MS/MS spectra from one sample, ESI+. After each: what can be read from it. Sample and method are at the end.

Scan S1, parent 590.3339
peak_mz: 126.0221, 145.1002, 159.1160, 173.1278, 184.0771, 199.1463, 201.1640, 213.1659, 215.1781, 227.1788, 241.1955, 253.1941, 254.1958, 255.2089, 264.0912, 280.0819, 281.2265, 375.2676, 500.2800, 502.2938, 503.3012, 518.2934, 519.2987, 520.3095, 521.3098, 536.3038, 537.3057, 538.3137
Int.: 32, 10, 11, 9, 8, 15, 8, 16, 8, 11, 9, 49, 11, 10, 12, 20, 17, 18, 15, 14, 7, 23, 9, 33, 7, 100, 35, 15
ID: Likely formula C29H51NO9S ([M+H]+, ion C29H52NO9S+). Likely class: Steroids and steroid derivatives. (p = 0.85). Eluted at 4.4 min.
Fragment ions: 126.0221: C2H8NO3S+ | 145.1002: C11H13+ | 159.1160: C12H15+ | 199.1463: C15H19+ | 213.1659: C13H25S+ | 215.1781: C16H23+ | 227.1788: C17H23+ | 241.1955: C15H29S+ | 253.1941: C19H25+ | 255.2089: C19H27+ | 264.0912: C21H12+• | 280.0819: C10H18NO6S+ | 503.3012: C26H47O7S+ loss of C3H5NO2 | 518.2934: C29H44NO5S+ loss of H8O4 | 536.3038: C29H46NO6S+ loss of 3 H2O

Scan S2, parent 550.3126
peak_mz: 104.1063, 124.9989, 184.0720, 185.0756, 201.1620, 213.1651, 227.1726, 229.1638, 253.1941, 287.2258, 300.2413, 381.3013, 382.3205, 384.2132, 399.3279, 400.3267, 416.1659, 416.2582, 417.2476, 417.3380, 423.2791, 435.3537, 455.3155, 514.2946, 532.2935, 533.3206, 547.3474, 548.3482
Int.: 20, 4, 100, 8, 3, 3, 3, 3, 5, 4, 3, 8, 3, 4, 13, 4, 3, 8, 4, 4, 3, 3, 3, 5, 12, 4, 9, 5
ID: Ion formula C26H49NO9P+; adduct and structure open. (p = 0.99). Eluted at 4.8 min.
Fragment ions: 104.1063: C5H14NO+ | 253.1941: C19H25+

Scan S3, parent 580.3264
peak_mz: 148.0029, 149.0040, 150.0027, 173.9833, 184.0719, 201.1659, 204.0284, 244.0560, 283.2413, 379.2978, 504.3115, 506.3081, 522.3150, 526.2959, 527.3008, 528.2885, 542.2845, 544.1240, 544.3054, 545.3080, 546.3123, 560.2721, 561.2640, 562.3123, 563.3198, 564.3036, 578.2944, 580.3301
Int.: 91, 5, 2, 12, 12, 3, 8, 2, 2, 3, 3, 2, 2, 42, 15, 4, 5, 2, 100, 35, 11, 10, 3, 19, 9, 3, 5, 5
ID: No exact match. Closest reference: Taurodeoxycholic acid, CC(CCC(=O)NCCS(=O)(=O)O)C1CCC2C3CCC4CC(O)CCC4(C)C3CC(O)C12C ([M+Na]+ 522.2860), shifted by +58.0419 (+C3H6O). So [M+Na]+ of C29H51NO7S. The link is tentative. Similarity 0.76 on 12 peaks. Eluted at 4.8 min.
Fragment ions: 150.0027: C3H4NO6+ | 562.3123: C29H49NNaO6S+ loss of H2O | 580.3301: C29H51NNaO7S+ precursor

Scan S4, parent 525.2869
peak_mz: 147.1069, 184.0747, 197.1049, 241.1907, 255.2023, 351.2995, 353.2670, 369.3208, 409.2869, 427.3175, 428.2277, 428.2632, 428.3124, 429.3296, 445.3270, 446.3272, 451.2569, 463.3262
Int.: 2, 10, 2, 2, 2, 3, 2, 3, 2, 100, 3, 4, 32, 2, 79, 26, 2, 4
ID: Likely formula C26H46O7S ([M+Na]+, ion C26H46NaO7S+). Likely class: Steroids and steroid derivatives. (p = 0.93). Eluted at 5.1 min.
Fragment ions: 427.3175: C26H44NaO3+ loss of H2O4S | 445.3270: C26H46NaO4+ loss of SO3

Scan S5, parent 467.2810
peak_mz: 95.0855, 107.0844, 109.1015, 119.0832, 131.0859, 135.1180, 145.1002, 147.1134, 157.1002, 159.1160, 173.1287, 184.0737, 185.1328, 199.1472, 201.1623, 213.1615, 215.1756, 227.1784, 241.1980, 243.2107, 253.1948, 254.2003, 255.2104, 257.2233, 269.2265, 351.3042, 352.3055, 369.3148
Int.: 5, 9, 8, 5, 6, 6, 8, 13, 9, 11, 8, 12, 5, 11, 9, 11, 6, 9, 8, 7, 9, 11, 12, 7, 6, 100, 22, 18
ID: Likely formula C26H46O7S ([M+H-2H2O]+, ion C26H43O5S+). (p = 0.81). Eluted at 5.2 min.
Fragment ions: 95.0855: C7H11+ | 107.0844: C8H11+ | 109.1015: C8H13+ | 145.1002: C11H13+ | 157.1002: C12H13+ | 159.1160: C12H15+ | 199.1472: C15H19+ | 201.1623: C15H21+ | 213.1615: C16H21+ | 227.1784: C17H23+ | 241.1980: C15H29S+ | 243.2107: C18H27+ | 253.1948: C19H25+ | 254.2003: C19H26+• | 255.2104: C19H27+ | 257.2233: C19H29+ | 351.3042: C23H43S+ | 369.3148: C26H41O+ loss of H2O4S

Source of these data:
Source given for the study: animalia
Acquired on: maXis
Preparation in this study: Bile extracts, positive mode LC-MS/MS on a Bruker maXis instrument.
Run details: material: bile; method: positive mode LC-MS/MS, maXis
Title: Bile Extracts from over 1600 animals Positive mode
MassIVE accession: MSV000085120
